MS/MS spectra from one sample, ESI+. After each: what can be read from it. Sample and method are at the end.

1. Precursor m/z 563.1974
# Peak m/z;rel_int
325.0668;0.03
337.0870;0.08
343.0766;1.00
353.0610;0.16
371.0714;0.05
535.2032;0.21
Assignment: Formula only (level 4): C23H32F2N4O8S, [M+H]+. RT 91 s.
Peak formulas, by exact mass: 535.2032 C22H33F2N4O7S+ loss of CO | 371.0714 C15H16FN2O6S+ | 353.0610 C15H14FN2O5S+ | 343.0766 C14H16FN2O5S+

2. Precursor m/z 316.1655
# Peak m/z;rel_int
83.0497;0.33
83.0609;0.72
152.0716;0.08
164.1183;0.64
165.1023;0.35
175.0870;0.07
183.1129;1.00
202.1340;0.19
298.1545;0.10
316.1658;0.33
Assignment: Composition C17H22N3O3+; not identified further. RT 96 s.
Peak formulas, by exact mass: 316.1658 C17H22N3O3+ (precursor) | 202.1340 C12H16N3+ | 183.1129 C9H15N2O2+ | 175.0870 C10H11N2O+ | 165.1023 C9H13N2O+ | 164.1183 C9H14N3+ | 152.0716 C8H10NO2+ | 83.0609 C4H7N2+ | 83.0497 C5H7O+

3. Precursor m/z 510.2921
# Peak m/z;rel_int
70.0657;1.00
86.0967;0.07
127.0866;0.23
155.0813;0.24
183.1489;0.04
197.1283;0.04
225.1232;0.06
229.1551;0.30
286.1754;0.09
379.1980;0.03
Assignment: Likely formula C24H39N5O7 ([M+H]+, ion C24H40N5O7+). Likely class: Polypeptides. RT 147 s.
Peak formulas, by exact mass: 229.1551 C11H21N2O3+ | 225.1232 C11H17N2O3+ | 197.1283 C10H17N2O2+ | 183.1489 C10H19N2O+ | 155.0813 C7H11N2O2+ | 127.0866 C6H11N2O+ | 86.0967 C5H12N+ | 70.0657 C4H8N+

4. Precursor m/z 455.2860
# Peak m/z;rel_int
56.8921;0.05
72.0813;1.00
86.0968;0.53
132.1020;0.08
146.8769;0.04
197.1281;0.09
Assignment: Composition C22H39N4O6+; not identified further. RT 150 s.
Peak formulas, by exact mass: 197.1281 C10H17N2O2+ | 132.1020 C6H14NO2+ | 86.0968 C5H12N+ | 72.0813 C4H10N+

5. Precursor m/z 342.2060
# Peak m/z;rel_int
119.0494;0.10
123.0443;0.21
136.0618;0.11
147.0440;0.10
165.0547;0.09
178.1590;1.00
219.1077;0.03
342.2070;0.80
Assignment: Composition C21H28NO3+; not identified further. RT 150 s.
Peak formulas, by exact mass: 342.2070 C21H28NO3+ (precursor) | 178.1590 C12H20N+ | 165.0547 C9H9O3+ | 147.0440 C9H7O2+ | 123.0443 C7H7O2+ | 119.0494 C8H7O+

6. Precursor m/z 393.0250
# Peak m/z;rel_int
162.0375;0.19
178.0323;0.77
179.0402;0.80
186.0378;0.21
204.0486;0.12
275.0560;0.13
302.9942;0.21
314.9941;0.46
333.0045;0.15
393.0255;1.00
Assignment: Not annotated. RT 155 s.

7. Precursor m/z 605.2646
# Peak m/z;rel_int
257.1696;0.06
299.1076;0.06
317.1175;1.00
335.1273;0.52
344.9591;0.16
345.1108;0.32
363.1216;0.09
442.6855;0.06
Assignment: Formula C35H38F2N2O3S ([M+H]+), rings plus double bonds: 17. No structure assigned. RT 157 s.
Peak formulas, by exact mass: 345.1108 C23H18FS+ | 335.1273 C22H20FS+ | 299.1076 C21H15O2+ | 257.1696 C13H25N2OS+

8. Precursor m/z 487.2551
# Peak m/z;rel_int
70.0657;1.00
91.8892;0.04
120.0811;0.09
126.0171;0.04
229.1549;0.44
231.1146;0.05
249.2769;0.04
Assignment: Composition C25H35N4O6+; not identified further. RT 160 s.
Peak formulas, by exact mass: 229.1549 C11H21N2O3+ | 120.0811 C8H10N+ | 70.0657 C4H8N+

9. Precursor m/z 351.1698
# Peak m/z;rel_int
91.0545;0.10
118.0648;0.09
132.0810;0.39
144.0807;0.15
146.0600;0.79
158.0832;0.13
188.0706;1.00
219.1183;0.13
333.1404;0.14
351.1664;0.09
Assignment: Likely formula C21H22N2O3 ([M+H]+, ion C21H23N2O3+). RT 161 s.
Peak formulas, by exact mass: 219.1183 C17H15+ | 188.0706 C11H10NO2+ | 146.0600 C9H8NO+ | 144.0807 C10H10N+ | 132.0810 C9H10N+ | 118.0648 C8H8N+ | 91.0545 C7H7+

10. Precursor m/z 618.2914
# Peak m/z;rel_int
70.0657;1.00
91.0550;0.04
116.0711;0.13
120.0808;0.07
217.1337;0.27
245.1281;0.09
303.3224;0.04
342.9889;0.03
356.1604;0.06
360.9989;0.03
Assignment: Likely formula C33H39N5O7 ([M+H]+, ion C33H40N5O7+). RT 163 s.
Peak formulas, by exact mass: 356.1604 C19H22N3O4+ | 217.1337 C13H17N2O+ | 120.0808 C8H10N+ | 116.0711 C5H10NO2+ | 70.0657 C4H8N+
Chance of each structure for C33H39N5O7 [M+H]+: O=C1CCC(C(=O)NC(Cc2ccccc2)C(=O)N2CCCC2C(=O)NC(Cc2ccccc2)C(=O)N2CCCC2C(=O)O)N1 (in silico), p=12% | CC(O)C(=O)NC(Cc1c[nH]c2ccccc12)C(=O)N1CCCC1C(=O)NC(Cc1ccccc1)C(=O)N1CCCC1C(=O)O (in silico), p=8% | not listed, p=80%

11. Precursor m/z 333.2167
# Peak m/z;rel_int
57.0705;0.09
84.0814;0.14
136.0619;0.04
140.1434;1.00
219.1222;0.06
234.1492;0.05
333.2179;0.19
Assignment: Likely formula C19H28N2O3 ([M+H]+, ion C19H29N2O3+). Likely class: Carboxylic acids and derivatives. RT 179 s.
Peak formulas, by exact mass: 333.2179 C19H29N2O3+ (precursor) | 234.1492 C14H20NO2+ loss of C5H9NO | 140.1434 C9H18N+ | 84.0814 C5H10N+ | 57.0705 C4H9+

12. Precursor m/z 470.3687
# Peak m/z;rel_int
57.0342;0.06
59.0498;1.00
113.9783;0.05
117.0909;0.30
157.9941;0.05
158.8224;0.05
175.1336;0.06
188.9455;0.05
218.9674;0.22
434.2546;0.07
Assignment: Likely formula C23H48O8 ([M+NH4]+, ion C23H52NO8+). Likely class: Organooxygen compounds. RT 183 s.
Peak formulas, by exact mass: 175.1336 C9H19O3+ | 117.0909 C6H13O2+ | 59.0498 C3H7O+ | 57.0342 C3H5O+
Chance of each structure for C23H48O8 [M+NH4]+: CCOCC(C)OCC(C)OCC(C)OCC(C)OCC(C)OCC(C)OCC(C)O, p=19% | CCOC(C)COC(C)COC(C)COC(C)COC(C)COC(C)COC(C)CO, p=18% | not listed, p=63%

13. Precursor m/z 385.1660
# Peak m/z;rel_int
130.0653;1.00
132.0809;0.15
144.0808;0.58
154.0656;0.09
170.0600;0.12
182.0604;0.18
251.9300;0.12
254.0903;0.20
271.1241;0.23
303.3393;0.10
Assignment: Likely formula C23H20N4O2 ([M+H]+, ion C23H21N4O2+). RT 189 s.
Peak formulas, by exact mass: 271.1241 C19H15N2+ | 182.0604 C12H8NO+ | 170.0600 C11H8NO+ | 154.0656 C11H8N+ | 144.0808 C10H10N+ | 132.0809 C9H10N+ | 130.0653 C9H8N+
Chance of each structure for C23H20N4O2 [M+H]+: O=C1NC(Cc2c[nH]c3ccccc23)C(=O)N2Cc3[nH]c4ccccc4c3CC12, p=43% | O=C1NC(Cc2cc3ccccc3[nH]2)C(=O)N2Cc3[nH]c4ccccc4c3CC12, p=10% | not listed, p=47%

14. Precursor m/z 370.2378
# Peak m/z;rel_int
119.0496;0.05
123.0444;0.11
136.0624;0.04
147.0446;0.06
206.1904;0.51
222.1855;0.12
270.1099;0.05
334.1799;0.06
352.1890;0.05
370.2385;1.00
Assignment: Composition C23H32NO3+; not identified further. RT 198 s.
Peak formulas, by exact mass: 370.2385 C23H32NO3+ (precursor) | 222.1855 C14H24NO+ | 206.1904 C14H24N+ | 147.0446 C9H7O2+ | 123.0444 C7H7O2+ | 119.0496 C8H7O+

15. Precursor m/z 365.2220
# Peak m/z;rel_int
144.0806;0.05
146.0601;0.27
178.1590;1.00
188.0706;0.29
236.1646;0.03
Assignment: Composition C23H29N2O2+; not identified further. RT 198 s.
Peak formulas, by exact mass: 188.0706 C11H10NO2+ | 178.1590 C12H20N+ | 146.0601 C9H8NO+ | 144.0806 C10H10N+

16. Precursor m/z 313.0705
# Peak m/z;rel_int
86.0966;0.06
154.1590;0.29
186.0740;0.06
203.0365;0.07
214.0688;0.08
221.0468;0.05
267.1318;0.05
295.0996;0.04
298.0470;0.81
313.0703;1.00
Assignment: Likely formula C17H12O6 ([M+H]+, ion C17H13O6+). RT 199 s.
Peak formulas, by exact mass: 313.0703 C17H13O6+ (precursor) | 298.0470 C16H10O6+•

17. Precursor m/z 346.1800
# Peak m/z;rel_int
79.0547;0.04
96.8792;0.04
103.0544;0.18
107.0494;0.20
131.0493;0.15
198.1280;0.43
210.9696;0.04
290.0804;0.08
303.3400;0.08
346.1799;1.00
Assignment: Composition C23H24NO2+; not identified further. RT 206 s.
Peak formulas, by exact mass: 346.1799 C23H24NO2+ (precursor) | 198.1280 C14H16N+ | 131.0493 C9H7O+ | 107.0494 C7H7O+ | 103.0544 C8H7+ | 79.0547 C6H7+

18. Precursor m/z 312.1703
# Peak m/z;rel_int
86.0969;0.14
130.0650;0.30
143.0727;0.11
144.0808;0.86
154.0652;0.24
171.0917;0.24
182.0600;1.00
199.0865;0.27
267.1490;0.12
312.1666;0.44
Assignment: Composition C18H22N3O2+; not identified further. RT 208 s.
Peak formulas, by exact mass: 267.1490 C17H19N2O+ loss of CH3NO | 199.0865 C12H11N2O+ | 182.0600 C12H8NO+ | 171.0917 C11H11N2+ | 154.0652 C11H8N+ | 144.0808 C10H10N+ | 143.0727 C10H9N+• | 130.0650 C9H8N+ | 86.0969 C5H12N+

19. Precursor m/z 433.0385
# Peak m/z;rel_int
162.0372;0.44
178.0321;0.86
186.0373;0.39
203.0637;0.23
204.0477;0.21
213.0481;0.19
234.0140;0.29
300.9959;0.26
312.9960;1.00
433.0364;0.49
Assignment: Likely formula C17H18Cl2N2O5S ([M+H]+, ion C17H19Cl2N2O5S+). RT 208 s.
Peak formulas, by exact mass: 433.0364 C17H19Cl2N2O5S+ (precursor) | 312.9960 C16H8ClNO2S+• | 300.9959 C15H8ClNO2S+• | 234.0140 C12H9ClNS+ | 213.0481 C12H9N2S+ | 204.0477 C11H10NOS+ | 186.0373 C11H8NS+ | 178.0321 C9H8NOS+ | 162.0372 C9H8NS+
Chance of each structure for C17H18Cl2N2O5S [M+H]+: CC(=O)OCC(NC(=O)C(Cl)Cl)C(OC(C)=O)c1ccc2nc(C)sc2c1 (in silico), p=16% | not listed, p=84%

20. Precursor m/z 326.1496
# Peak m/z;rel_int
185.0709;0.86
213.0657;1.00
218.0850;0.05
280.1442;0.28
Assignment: Likely formula C18H19N3O3 ([M+H]+, ion C18H20N3O3+). RT 221 s.
Peak formulas, by exact mass: 280.1442 C17H18N3O+ loss of CH2O2 | 213.0657 C12H9N2O2+ | 185.0709 C11H9N2O+
Chance of each structure for C18H19N3O3 [M+H]+: CC(C)CC(NC(=O)c1cc2c(cn1)[nH]c1ccccc12)C(=O)O, p=22% | CCC(C)C(NC(=O)c1cc2c(cn1)[nH]c1ccccc12)C(=O)O, p=18% | not listed, p=60%

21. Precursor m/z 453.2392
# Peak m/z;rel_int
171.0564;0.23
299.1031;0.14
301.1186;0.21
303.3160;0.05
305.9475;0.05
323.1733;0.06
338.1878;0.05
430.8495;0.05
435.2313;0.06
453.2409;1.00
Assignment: Unassigned. RT 222 s.

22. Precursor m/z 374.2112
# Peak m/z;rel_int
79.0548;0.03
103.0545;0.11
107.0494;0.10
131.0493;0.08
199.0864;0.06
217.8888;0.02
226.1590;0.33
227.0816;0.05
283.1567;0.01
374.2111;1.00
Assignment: Composition C25H28NO2+; not identified further. RT 227 s.
Peak formulas, by exact mass: 374.2111 C25H28NO2+ (precursor) | 226.1590 C16H20N+ | 131.0493 C9H7O+ | 107.0494 C7H7O+ | 103.0545 C8H7+ | 79.0548 C6H7+

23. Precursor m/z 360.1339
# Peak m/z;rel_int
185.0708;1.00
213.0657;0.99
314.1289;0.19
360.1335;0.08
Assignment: Likely formula C21H17N3O3 ([M+H]+, ion C21H18N3O3+). RT 230 s.
Peak formulas, by exact mass: 360.1335 C21H18N3O3+ (precursor) | 314.1289 C20H16N3O+ loss of CH2O2 | 213.0657 C12H9N2O2+ | 185.0708 C11H9N2O+
Chance of each structure for C21H17N3O3 [M+H]+: O=C(NC(Cc1ccccc1)C(=O)O)c1cc2c(cn1)[nH]c1ccccc12, p=48% | O=C(NC(Cc1ccccc1)C(=O)O)c1nccc2c1[nH]c1ccccc12, p=27% | not listed, p=25%

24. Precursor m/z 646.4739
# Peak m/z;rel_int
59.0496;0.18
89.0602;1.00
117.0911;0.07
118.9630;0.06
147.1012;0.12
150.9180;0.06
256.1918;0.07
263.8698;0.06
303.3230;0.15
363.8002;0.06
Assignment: Likely formula C31H64O12 ([M+NH4]+, ion C31H68NO12+). RT 232 s.
Peak formulas, by exact mass: 256.1918 C14H26NO3+ | 147.1012 C7H15O3+ | 117.0911 C6H13O2+ | 89.0602 C4H9O2+ | 59.0496 C3H7O+

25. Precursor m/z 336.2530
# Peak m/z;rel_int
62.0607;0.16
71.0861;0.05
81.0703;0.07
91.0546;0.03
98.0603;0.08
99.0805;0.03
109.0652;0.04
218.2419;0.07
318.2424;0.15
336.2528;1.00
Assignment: Composition C20H34NO3+; not identified further. RT 237 s.
Peak formulas, by exact mass: 336.2528 C20H34NO3+ (precursor) | 109.0652 C7H9O+ | 99.0805 C6H11O+ | 98.0603 C5H8NO+ | 91.0546 C7H7+ | 81.0703 C6H9+ | 71.0861 C5H11+ | 62.0607 C2H8NO+

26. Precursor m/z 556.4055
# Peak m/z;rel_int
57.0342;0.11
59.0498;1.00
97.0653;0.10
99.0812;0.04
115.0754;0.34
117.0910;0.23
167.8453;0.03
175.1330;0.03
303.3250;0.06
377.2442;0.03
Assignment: Likely formula C27H54O10 ([M+NH4]+, ion C27H58NO10+). RT 240 s.
Peak formulas, by exact mass: 117.0910 C6H13O2+ | 115.0754 C6H11O2+ | 99.0812 C6H11O+ | 97.0653 C6H9O+ | 59.0498 C3H7O+ | 57.0342 C3H5O+
Chance of each structure for C27H54O10 [M+NH4]+: CC(O)COC(C)COC(C)COC(C)COC(C)COC(C)COC(C)COC(C)COCC1CO1 (in silico), p=11% | CC(CO)OCC(C)OCC(C)OCC(C)OCC(C)OCC(C)OCC(C)OCC(C)OCC1CO1 (in silico), p=3% | not listed, p=86%

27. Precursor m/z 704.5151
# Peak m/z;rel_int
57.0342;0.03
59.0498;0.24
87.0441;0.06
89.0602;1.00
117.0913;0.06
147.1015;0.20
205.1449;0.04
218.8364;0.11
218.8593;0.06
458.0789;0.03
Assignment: Likely formula C34H70O13 ([M+NH4]+, ion C34H74NO13+). RT 250 s.
Peak formulas, by exact mass: 147.1015 C7H15O3+ | 117.0913 C6H13O2+ | 89.0602 C4H9O2+ | 87.0441 C4H7O2+ | 59.0498 C3H7O+

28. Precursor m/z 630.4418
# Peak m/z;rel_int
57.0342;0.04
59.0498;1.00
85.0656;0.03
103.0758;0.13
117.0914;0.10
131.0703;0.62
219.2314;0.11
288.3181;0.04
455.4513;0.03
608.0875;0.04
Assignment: Likely formula C30H60O12 ([M+NH4]+, ion C30H64NO12+). RT 251 s.
Peak formulas, by exact mass: 131.0703 C6H11O3+ | 117.0914 C6H13O2+ | 103.0758 C5H11O2+ | 59.0498 C3H7O+ | 57.0342 C3H5O+
Chance of each structure for C30H60O12 [M+NH4]+: CC(O)COC(C)COC(C)COC(C)COC(C)COC(C)COC(C)COC(C)COC(C)COC(C)C(=O)O (in silico), p=11% | CC(O)COC(C)COC(C)COC(C)COC(C)COC(C)COC(C)COC(C)COC(C)COCCC(=O)O, p=4% | not listed, p=85%

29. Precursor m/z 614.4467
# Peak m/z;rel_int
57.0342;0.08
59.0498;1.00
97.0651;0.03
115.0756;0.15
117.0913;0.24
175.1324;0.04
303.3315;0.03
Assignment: Likely formula C30H60O11 ([M+NH4]+, ion C30H64NO11+). Likely class: Organooxygen compounds. RT 255 s.
Peak formulas, by exact mass: 175.1324 C9H19O3+ | 117.0913 C6H13O2+ | 115.0756 C6H11O2+ | 59.0498 C3H7O+ | 57.0342 C3H5O+
Chance of each structure for C30H60O11 [M+NH4]+: CC(O)COC(C)COC(C)COC(C)COC(C)COC(C)COC(C)COC(C)COC(C)COCC1CO1 (in silico), p=16% | CC(CO)OCC(C)OCC(C)OCC(C)OCC(C)OCC(C)OCC(C)OCC(C)OCC(C)OCC1CO1 (in silico), p=6% | not listed, p=78%

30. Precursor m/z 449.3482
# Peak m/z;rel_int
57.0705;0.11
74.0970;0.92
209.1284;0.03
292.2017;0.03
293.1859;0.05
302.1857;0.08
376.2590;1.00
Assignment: Not annotated. RT 258 s.

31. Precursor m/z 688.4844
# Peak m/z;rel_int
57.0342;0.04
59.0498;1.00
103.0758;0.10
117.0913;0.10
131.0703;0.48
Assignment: Likely formula C33H66O13 ([M+NH4]+, ion C33H70NO13+). RT 269 s.
Peak formulas, by exact mass: 131.0703 C6H11O3+ | 117.0913 C6H13O2+ | 103.0758 C5H11O2+ | 59.0498 C3H7O+
Chance of each structure for C33H66O13 [M+NH4]+: CC(O)COC(C)COC(C)COC(C)COC(C)COC(C)COC(C)COC(C)COC(C)COC(C)COC(C)C(=O)O (in silico), p=10% | CC(O)COC(C)COC(C)COC(C)COC(C)COC(C)COC(C)COC(C)COC(C)COC(C)COCCC(=O)O, p=8% | not listed, p=82%

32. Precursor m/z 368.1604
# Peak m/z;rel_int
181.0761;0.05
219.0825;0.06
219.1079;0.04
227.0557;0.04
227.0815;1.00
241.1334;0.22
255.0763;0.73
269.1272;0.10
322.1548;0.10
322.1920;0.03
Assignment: Likely formula C20H21N3O4 ([M+H]+, ion C20H22N3O4+). RT 273 s.
Peak formulas, by exact mass: 255.0763 C14H11N2O3+ | 241.1334 C15H17N2O+ | 227.0815 C13H11N2O2+ | 181.0761 C12H9N2+
Chance of each structure for C20H21N3O4 [M+H]+: CC(=O)c1nc(C(=O)NC(CC(C)C)C(=O)O)cc2c1[nH]c1ccccc12 (in silico), p=9% | CCC(C)C(NC(=O)c1cc2c([nH]c3ccccc32)c(C(C)=O)n1)C(=O)O (in silico), p=3% | not listed, p=88%

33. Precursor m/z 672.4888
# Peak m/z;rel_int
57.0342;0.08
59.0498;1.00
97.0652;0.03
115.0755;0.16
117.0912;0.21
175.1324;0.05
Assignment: Likely formula C33H66O12 ([M+NH4]+, ion C33H70NO12+). RT 275 s.
Peak formulas, by exact mass: 175.1324 C9H19O3+ | 117.0912 C6H13O2+ | 115.0755 C6H11O2+ | 59.0498 C3H7O+ | 57.0342 C3H5O+
Chance of each structure for C33H66O12 [M+NH4]+: CC(O)COC(C)COC(C)COC(C)COC(C)COC(C)COC(C)COC(C)COC(C)COC(C)COCC1CO1 (in silico), p=8% | CC(CO)OCC(C)OCC(C)OCC(C)OCC(C)OCC(C)OCC(C)OCC(C)OCC(C)OCC(C)OCC1CO1 (in silico), p=3% | not listed, p=89%

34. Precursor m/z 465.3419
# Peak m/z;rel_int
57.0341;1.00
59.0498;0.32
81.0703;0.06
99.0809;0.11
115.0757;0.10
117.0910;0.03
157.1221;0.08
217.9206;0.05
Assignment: Composition C24H49O8+; not identified further. Likely class: Organooxygen compounds. RT 276 s.
Peak formulas, by exact mass: 157.1221 C9H17O2+ | 115.0757 C6H11O2+ | 99.0809 C6H11O+ | 81.0703 C6H9+ | 59.0498 C3H7O+ | 57.0341 C3H5O+

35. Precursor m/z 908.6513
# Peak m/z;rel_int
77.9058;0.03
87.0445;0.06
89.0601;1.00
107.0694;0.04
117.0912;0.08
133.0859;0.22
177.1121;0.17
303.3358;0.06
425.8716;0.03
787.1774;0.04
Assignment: Likely formula C44H90O17 ([M+NH4]+, ion C44H94NO17+). RT 281 s.
Peak formulas, by exact mass: 177.1121 C8H17O4+ | 133.0859 C6H13O3+ | 117.0912 C6H13O2+ | 89.0601 C4H9O2+ | 87.0445 C4H7O2+
Chance of each structure for C44H90O17 [M+NH4]+: CCCCCCCCCCCCOCCOCCOCCOCCOCCOCCOCCOCCOCCOCCOCCOCCOCCOCCOCCOCCO, p=30% | not listed, p=70%

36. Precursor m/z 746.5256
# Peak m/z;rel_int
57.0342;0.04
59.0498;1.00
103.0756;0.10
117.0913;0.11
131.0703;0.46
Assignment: Likely formula C36H72O14 ([M+NH4]+, ion C36H76NO14+). Likely class: Organooxygen compounds. RT 283 s.
Peak formulas, by exact mass: 131.0703 C6H11O3+ | 117.0913 C6H13O2+ | 103.0756 C5H11O2+ | 59.0498 C3H7O+
Chance of each structure for C36H72O14 [M+NH4]+: CC(O)COC(C)COC(C)COC(C)COC(C)COC(C)COC(C)COC(C)COC(C)COC(C)COC(C)COCCC(=O)O, p=16% | not listed, p=84%

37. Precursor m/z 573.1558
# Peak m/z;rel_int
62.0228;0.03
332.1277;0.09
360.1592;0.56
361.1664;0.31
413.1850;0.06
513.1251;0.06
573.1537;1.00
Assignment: Ion C23H28F2N4O9P+; neutral C23H27F2N4O9P, RDBE 12; structure open. RT 284 s.
Peak formulas, by exact mass: 573.1537 C23H28F2N4O9P+ (precursor) | 513.1251 C22H24F2N2O8P+ loss of CH4N2O | 413.1850 C18H26FN4O6+

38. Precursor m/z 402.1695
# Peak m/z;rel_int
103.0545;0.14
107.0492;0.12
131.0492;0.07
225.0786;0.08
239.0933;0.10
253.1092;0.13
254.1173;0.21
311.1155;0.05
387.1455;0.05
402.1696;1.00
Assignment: Composition C25H24NO4+; not identified further. RT 289 s.
Peak formulas, by exact mass: 402.1696 C25H24NO4+ (precursor) | 311.1155 C18H17NO4+• | 254.1173 C16H16NO2+ | 225.0786 C14H11NO2+• | 131.0492 C9H7O+ | 107.0492 C7H7O+ | 103.0545 C8H7+

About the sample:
Organism or sample type: Staphylococcus
Mass spectrometer: Q Exactive HF
Preparation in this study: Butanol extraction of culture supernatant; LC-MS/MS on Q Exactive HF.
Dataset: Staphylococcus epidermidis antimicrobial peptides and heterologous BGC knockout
